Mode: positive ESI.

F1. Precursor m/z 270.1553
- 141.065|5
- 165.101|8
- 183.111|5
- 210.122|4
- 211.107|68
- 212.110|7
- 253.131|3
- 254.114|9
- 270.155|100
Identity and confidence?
C11H20N5O3+; most likely C11H19N5O3 as [M+H]+. No structure assigned. Class: Carboxylic acids and derivatives. Observed at 0.5 min.
Chance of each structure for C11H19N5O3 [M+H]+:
15% N=C(N)NCCCC1NC(=O)C2CC(O)CN2C1=O (in silico)
3% NC(N)=NCCCC1NC2CCC(C(=O)O)N2C1=O (in silico)
82% other
Annotated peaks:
141.065 = C6H9N2O2+
165.101 = C9H13N2O+
183.111 = C9H15N2O2+
210.122 = C10H16N3O2+
211.107 = C10H15N2O3+
270.155 = C11H20N5O3+ precursor

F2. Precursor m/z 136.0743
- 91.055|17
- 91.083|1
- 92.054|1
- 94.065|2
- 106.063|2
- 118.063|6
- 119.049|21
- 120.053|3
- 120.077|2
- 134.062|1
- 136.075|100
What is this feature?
Composition C8H10NO+; not identified further. Possibly formed in the source. Observed at 0.5 min.
Annotated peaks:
91.055 = C7H7+
94.065 = C6H8N+
106.063 = C7H8N+
119.049 = C8H7O+
136.075 = C8H10NO+ precursor

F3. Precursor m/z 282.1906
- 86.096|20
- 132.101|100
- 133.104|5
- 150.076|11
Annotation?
C12H28NO6+; most likely C12H27NO6 as [M+H]+. No structure assigned. Observed at 0.6 min.
Chance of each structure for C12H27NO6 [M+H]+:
12% OCCOCCOCCOCCN(CCO)CCO
6% OCCOCCNCCOCCOCCOCCO
82% other
Annotated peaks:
86.096 = C5H12N+
132.101 = C6H14NO2+
150.076 = C5H12NO4+

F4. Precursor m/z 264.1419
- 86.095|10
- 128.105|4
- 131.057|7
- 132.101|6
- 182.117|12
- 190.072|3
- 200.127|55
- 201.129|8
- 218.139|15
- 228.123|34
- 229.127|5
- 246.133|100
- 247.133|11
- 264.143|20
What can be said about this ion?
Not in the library, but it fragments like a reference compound (CC(C)CC(NC(C=O)C(O)C(O)C(O)CO)C(=O)O) offset by -30.0106 = -CH2O. Likely C11H21NO6, observed as [M+H]+. The scaffold is a hypothesis. Observed at 0.6 min.
Annotated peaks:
86.095 = C5H12N+
128.105 = C7H14NO+
132.101 = C6H14NO2+
182.117 = C10H16NO2+
200.127 = C10H18NO3+
218.139 = C10H20NO4+
228.123 = C11H18NO4+
246.133 = C11H20NO5+
264.143 = C11H22NO6+ precursor

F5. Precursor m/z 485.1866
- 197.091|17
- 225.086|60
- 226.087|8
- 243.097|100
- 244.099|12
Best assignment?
Composition C20H29N4O10+; not identified further. Observed at 0.6 min.
Annotated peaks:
197.091 = C9H13N2O3+
225.086 = C10H13N2O4+
243.097 = C10H15N2O5+

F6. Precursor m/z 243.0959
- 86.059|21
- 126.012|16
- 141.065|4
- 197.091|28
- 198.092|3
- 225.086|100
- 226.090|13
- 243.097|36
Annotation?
C10H15N2O5+; most likely C10H14N2O5 as [M+H]+. No structure assigned. Class: Carboxylic acids and derivatives. Observed at 0.7 min.
Chance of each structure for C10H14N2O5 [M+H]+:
21% O=C(O)CCC1NC(=O)C2CC(O)CN2C1=O (in silico)
79% other
Annotated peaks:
86.059 = C4H8NO+
197.091 = C9H13N2O3+
225.086 = C10H13N2O4+
243.097 = C10H15N2O5+ precursor

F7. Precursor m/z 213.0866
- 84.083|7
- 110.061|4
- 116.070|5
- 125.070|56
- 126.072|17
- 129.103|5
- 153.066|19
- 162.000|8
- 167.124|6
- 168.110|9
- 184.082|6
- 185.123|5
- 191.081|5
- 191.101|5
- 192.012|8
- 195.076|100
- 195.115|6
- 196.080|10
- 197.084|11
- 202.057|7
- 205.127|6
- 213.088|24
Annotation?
C9H13N2O4+; most likely C9H12N2O4 as [M+H]+. No structure assigned. Observed at 0.8 min.
Annotated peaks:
116.070 = C5H10NO2+
125.070 = C6H9N2O+
195.076 = C9H11N2O3+

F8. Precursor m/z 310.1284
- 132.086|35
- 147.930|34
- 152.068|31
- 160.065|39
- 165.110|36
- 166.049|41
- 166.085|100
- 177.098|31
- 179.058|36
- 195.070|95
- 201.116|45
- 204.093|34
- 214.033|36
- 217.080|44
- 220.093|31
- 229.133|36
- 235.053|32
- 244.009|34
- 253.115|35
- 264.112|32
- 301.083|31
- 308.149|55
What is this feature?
Unknown. Observed at 1.1 min.

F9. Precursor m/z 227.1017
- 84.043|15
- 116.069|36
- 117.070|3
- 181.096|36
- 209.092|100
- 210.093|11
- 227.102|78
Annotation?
Composition C10H15N2O4+; not identified further. Observed at 1.7 min.
Annotated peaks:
84.043 = C4H6NO+
116.069 = C5H10NO2+
181.096 = C9H13N2O2+
209.092 = C10H13N2O3+
227.102 = C10H15N2O4+ precursor

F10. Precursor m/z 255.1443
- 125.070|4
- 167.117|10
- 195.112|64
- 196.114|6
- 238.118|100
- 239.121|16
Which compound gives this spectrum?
Composition C11H19N4O3+; not identified further. Observed at 1.8 min.
Annotated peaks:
125.070 = C6H9N2O+
167.117 = C9H15N2O+
195.112 = C10H15N2O2+
238.118 = C11H16N3O3+

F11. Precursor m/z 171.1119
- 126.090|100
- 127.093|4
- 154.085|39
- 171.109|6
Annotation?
Composition C8H15N2O2+; not identified further. Observed at 2.1 min.
Annotated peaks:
126.090 = C7H12NO+
154.085 = C8H12NO2+

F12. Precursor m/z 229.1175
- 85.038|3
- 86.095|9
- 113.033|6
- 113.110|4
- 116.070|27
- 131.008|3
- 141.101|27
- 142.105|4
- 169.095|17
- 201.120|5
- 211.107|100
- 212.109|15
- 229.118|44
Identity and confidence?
C10H17N2O4+; most likely C10H16N2O4 as [M+H]+. No structure assigned. Class: Carboxylic acids and derivatives. Observed at 2.2 min.
Chance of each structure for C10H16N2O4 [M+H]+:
23% CC(C)CC1NC(=O)C(CC(=O)O)NC1=O
77% other
Annotated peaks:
86.095 = C5H12N+
113.033 = C4H5N2O2+
116.070 = C5H10NO2+
141.101 = C7H13N2O+
169.095 = C8H13N2O2+
211.107 = C10H15N2O3+
229.118 = C10H17N2O4+ precursor

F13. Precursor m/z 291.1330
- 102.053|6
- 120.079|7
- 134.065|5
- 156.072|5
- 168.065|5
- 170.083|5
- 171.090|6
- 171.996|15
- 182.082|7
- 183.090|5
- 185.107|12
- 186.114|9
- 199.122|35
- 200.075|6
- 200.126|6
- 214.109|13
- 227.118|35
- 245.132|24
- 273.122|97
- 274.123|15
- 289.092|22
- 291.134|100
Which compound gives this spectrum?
C15H19N2O4+; most likely C15H18N2O4 as [M+H]+. No structure assigned. Observed at 2.3 min.
Annotated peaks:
102.053 = C4H8NO2+
120.079 = C8H10N+
168.065 = C8H10NO3+
171.090 = C11H11N2+
183.090 = C12H11N2+
185.107 = C12H13N2+
199.122 = C13H15N2+
214.109 = C13H14N2O+•
227.118 = C14H15N2O+
273.122 = C15H17N2O3+
291.134 = C15H19N2O4+ precursor

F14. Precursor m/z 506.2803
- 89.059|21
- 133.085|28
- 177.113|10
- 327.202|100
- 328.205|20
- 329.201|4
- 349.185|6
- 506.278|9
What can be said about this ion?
Composition C20H44NO13+; not identified further. Class: Organooxygen compounds. Observed at 2.4 min.
Annotated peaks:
89.059 = C4H9O2+
133.085 = C6H13O3+
506.278 = C20H44NO13+ precursor

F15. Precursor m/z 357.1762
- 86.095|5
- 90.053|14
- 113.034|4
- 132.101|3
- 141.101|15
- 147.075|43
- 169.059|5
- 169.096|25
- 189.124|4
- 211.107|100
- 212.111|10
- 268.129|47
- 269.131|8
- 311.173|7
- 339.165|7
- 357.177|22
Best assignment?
C15H25N4O6+; most likely C15H24N4O6 as [M+H]+. No structure assigned. Class: Carboxylic acids and derivatives. Observed at 2.5 min.
Chance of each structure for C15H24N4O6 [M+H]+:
13% CC(C)CC1NC(=O)C(CC(=O)NCC(=O)NC(C)C(=O)O)NC1=O (in silico)
87% other
Annotated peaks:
86.095 = C5H12N+
113.034 = C4H5N2O2+
141.101 = C7H13N2O+
147.075 = C5H11N2O3+
169.059 = C7H9N2O3+
169.096 = C8H13N2O2+
211.107 = C10H15N2O3+
339.165 = C15H23N4O5+
357.177 = C15H25N4O6+ precursor

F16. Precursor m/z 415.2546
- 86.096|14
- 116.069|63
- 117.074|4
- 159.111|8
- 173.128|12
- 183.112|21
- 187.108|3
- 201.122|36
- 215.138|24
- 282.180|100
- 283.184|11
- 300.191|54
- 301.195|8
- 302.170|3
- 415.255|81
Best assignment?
C19H35N4O6+; most likely C19H34N4O6 as [M+H]+. No structure assigned. Class: Polypeptides. Observed at 2.6 min.
Chance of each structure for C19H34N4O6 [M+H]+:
12% CC(C)CC(N)C(=O)NC(CO)C(=O)NC(C(=O)N1CCCC1C(=O)O)C(C)C (in silico)
7% CCC(C)C(N)C(=O)NC(CO)C(=O)NC(C(=O)N1CCCC1C(=O)O)C(C)C (in silico)
81% other
Annotated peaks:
86.096 = C5H12N+
116.069 = C5H10NO2+
159.111 = C7H15N2O2+
173.128 = C8H17N2O2+
183.112 = C9H15N2O2+
201.122 = C9H17N2O3+
215.138 = C10H19N2O3+
282.180 = C14H24N3O3+
415.255 = C19H35N4O6+ precursor

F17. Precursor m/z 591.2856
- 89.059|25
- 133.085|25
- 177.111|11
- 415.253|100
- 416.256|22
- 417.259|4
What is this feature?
C24H47O16+; most likely C24H46O16 as [M+H]+. No structure assigned. Observed at 2.7 min.
Chance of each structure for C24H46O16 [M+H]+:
20% O=C(O)C1OC(OCCOCCOCCOCCOCCOCCOCCOCCOCCO)C(O)C(O)C1O (in silico)
80% other
Annotated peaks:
89.059 = C4H9O2+
133.085 = C6H13O3+
177.111 = C8H17O4+
415.253 = C18H39O10+

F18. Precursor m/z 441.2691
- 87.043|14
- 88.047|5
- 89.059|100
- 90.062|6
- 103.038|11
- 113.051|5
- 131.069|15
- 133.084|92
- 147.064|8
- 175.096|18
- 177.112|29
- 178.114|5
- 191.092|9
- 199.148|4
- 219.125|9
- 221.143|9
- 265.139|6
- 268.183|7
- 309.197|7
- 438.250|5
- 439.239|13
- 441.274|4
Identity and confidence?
Composition C20H41O10+; not identified further. Observed at 2.9 min.
Chance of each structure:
20% decaethylene glycol, OCCOCCOCCOCCOCCOCCOCCOCCOCCOCCO as [M+H-H2O]+
10% CCOCCOCCOCCOCCOCCOCCOCCOCCC(=O)OC as [M+H]+
7% C=COCCOCCOCCOCCOCCOCCOCCOCCOCCO as [M+H]+ (in silico)
5% 1,4,7,10,13,16,19,22,25,28-decaoxacyclotriacontane, C1COCCOCCOCCOCCOCCOCCOCCOCCOCCO1 as [M+H]+
58% other
Annotated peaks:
87.043 = C4H7O2+
89.059 = C4H9O2+
103.038 = C4H7O3+
131.069 = C6H11O3+
133.084 = C6H13O3+
147.064 = C6H11O4+
175.096 = C8H15O4+
177.112 = C8H17O4+
199.148 = C15H19+

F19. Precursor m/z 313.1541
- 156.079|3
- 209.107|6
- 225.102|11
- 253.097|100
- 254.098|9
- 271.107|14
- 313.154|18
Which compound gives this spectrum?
C18H21N2O3+; most likely C18H20N2O3 as [M+H]+. No structure assigned. Observed at 3.5 min.
Annotated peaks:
209.107 = C14H13N2+
225.102 = C14H13N2O+
253.097 = C15H13N2O2+
271.107 = C15H15N2O3+
313.154 = C18H21N2O3+ precursor

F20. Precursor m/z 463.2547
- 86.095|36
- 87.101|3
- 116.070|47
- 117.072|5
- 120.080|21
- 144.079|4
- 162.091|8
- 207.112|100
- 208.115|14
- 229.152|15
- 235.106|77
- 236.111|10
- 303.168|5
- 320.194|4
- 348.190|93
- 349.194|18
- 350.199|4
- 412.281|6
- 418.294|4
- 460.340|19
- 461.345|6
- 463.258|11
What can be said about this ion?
C23H35N4O6+; most likely C23H34N4O6 as [M+H]+. No structure assigned. Class: Polypeptides. Observed at 3.7 min.
Chance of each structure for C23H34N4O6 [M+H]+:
7% CCC(C)C(NC(=O)C(Cc1ccccc1)NC(=O)C(N)CO)C(=O)N1CCCC1C(=O)O (in silico)
7% CC(C)CC(NC(=O)C(Cc1ccccc1)NC(=O)C(N)CO)C(=O)N1CCCC1C(=O)O (in silico)
86% other
Annotated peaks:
86.095 = C5H12N+
116.070 = C5H10NO2+
120.080 = C8H10N+
162.091 = C10H12NO+
207.112 = C11H15N2O2+
229.152 = C11H21N2O3+
235.106 = C12H15N2O3+
303.168 = C17H23N2O3+
320.194 = C17H26N3O3+
348.190 = C18H26N3O4+

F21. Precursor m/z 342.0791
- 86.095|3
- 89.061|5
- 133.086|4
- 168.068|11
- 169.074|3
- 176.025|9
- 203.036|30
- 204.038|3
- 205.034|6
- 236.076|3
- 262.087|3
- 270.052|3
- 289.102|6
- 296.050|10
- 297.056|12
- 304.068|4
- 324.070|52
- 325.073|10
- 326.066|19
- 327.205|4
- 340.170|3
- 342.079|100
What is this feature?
Putatively alpha-Hydroxymidazolam (C18H13ClFN3O, [M+H]+): OCc1ncc2n1-c1ccc(Cl)cc1C(c1ccccc1F)=NC2. Observed at 3.7 min.
Annotated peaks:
169.074 = C11H9N2+
296.050 = C17H10ClFN2+•
297.056 = C17H11ClFN2+
342.079 = C18H14ClFN3O+ precursor

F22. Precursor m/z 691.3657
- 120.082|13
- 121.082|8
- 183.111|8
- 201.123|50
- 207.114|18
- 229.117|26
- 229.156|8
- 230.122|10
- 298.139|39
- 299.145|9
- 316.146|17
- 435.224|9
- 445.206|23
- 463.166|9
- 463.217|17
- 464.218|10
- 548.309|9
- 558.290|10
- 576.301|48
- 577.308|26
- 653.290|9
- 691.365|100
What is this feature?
C33H51N6O10+; most likely C33H50N6O10 as [M+H]+. No structure assigned. Class: Polypeptides. Observed at 3.7 min.
Chance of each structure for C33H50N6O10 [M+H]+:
7% CCC(C)C(NC(=O)C(Cc1ccccc1)NC(=O)C(CO)NC(=O)C(CC(C)C)NC(=O)C(N)CC(=O)O)C(=O)N1CCCC1C(=O)O (in silico)
4% CCC(C)C(NC(=O)C(N)CC(=O)O)C(=O)NC(CO)C(=O)NC(Cc1ccccc1)C(=O)NC(C(=O)N1CCCC1C(=O)O)C(C)CC (in silico)
89% other
Annotated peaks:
183.111 = C9H15N2O2+
201.123 = C9H17N2O3+
229.156 = C16H21O+
435.224 = C26H31N2O4+
463.166 = C22H27N2O9+
463.217 = C22H31N4O7+
464.218 = C19H34N3O10+
548.309 = C32H42N3O5+
558.290 = C28H40N5O7+
576.301 = C28H42N5O8+
691.365 = C33H51N6O10+ precursor

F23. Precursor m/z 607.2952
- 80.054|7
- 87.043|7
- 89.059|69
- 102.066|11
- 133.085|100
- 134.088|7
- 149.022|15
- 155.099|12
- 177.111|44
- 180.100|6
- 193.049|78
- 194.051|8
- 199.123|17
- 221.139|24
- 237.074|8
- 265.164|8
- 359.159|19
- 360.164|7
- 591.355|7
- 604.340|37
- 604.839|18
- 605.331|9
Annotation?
C28H47O14+; most likely C28H46O14 as [M+H]+. No structure assigned. Class: Benzene and substituted derivatives. Observed at 3.7 min.
Chance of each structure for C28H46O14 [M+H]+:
7% O=C(O)c1ccccc1C(=O)OCCOCCOCCOCCOCCOCCOCCOCCOCCOCCO (in silico)
4% O=C(OCCOCCOCCOCCOCCO)c1ccc(C(=O)OCCOCCOCCOCCOCCO)cc1
3% O=C(OCCOCCOCCOCCOCCO)c1ccccc1C(=O)OCCOCCOCCOCCOCCO (in silico)
86% other
Annotated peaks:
87.043 = C4H7O2+
89.059 = C4H9O2+
133.085 = C6H13O3+
149.022 = C8H5O3+
177.111 = C8H17O4+
193.049 = C10H9O4+
221.139 = C10H21O5+
237.074 = C12H13O5+
265.164 = C12H25O6+

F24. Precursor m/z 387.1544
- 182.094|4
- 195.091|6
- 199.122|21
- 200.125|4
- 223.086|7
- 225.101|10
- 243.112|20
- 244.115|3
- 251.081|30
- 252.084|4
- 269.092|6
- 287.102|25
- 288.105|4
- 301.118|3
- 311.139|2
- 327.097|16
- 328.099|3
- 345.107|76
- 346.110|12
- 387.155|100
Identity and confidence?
C20H23N2O6+; most likely C20H22N2O6 as [M+H]+. No structure assigned. Class: Benzene and substituted derivatives. Observed at 3.8 min.
Annotated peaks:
182.094 = C13H12N+
195.091 = C13H11N2+
199.122 = C13H15N2+
223.086 = C14H11N2O+
225.101 = C14H13N2O+
243.112 = C14H15N2O2+
251.081 = C15H11N2O2+
269.092 = C15H13N2O3+
287.102 = C15H15N2O4+
327.097 = C17H15N2O5+
345.107 = C17H17N2O6+
387.155 = C20H23N2O6+ precursor

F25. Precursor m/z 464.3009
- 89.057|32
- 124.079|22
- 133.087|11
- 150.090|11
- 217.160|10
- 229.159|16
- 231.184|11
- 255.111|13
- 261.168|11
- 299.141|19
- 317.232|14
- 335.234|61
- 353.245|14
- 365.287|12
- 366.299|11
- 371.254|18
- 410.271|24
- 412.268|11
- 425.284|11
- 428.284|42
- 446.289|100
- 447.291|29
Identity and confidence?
Composition C26H42NO6+; not identified further. Class: Steroids and steroid derivatives. Observed at 4.1 min.
Chance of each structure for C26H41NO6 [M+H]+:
38% 7-oxo-glycodeoxycholate, CC(CCC(=O)NCC(=O)O)C1CCC2C3C(=O)CC4CC(O)CCC4(C)C3CC(O)C12C
62% other
Annotated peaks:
150.090 = C9H12NO+
261.168 = C13H25O5+
335.234 = C24H31O+
353.245 = C24H33O2+
365.287 = C22H39NO3+•
366.299 = C22H40NO3+
371.254 = C24H35O3+
412.268 = C22H38NO6+
425.284 = C24H41O6+
446.289 = C26H40NO5+

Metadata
Species: Homo sapiens
Instrument: maXis impact HD
Study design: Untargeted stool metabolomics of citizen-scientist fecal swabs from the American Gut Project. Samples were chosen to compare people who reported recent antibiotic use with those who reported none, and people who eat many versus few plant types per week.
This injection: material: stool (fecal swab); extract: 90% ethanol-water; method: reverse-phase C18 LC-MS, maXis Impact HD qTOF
Data set: American Gut Phase 1 - Metabolomics
Keywords: human, stool, fecal, metabolome
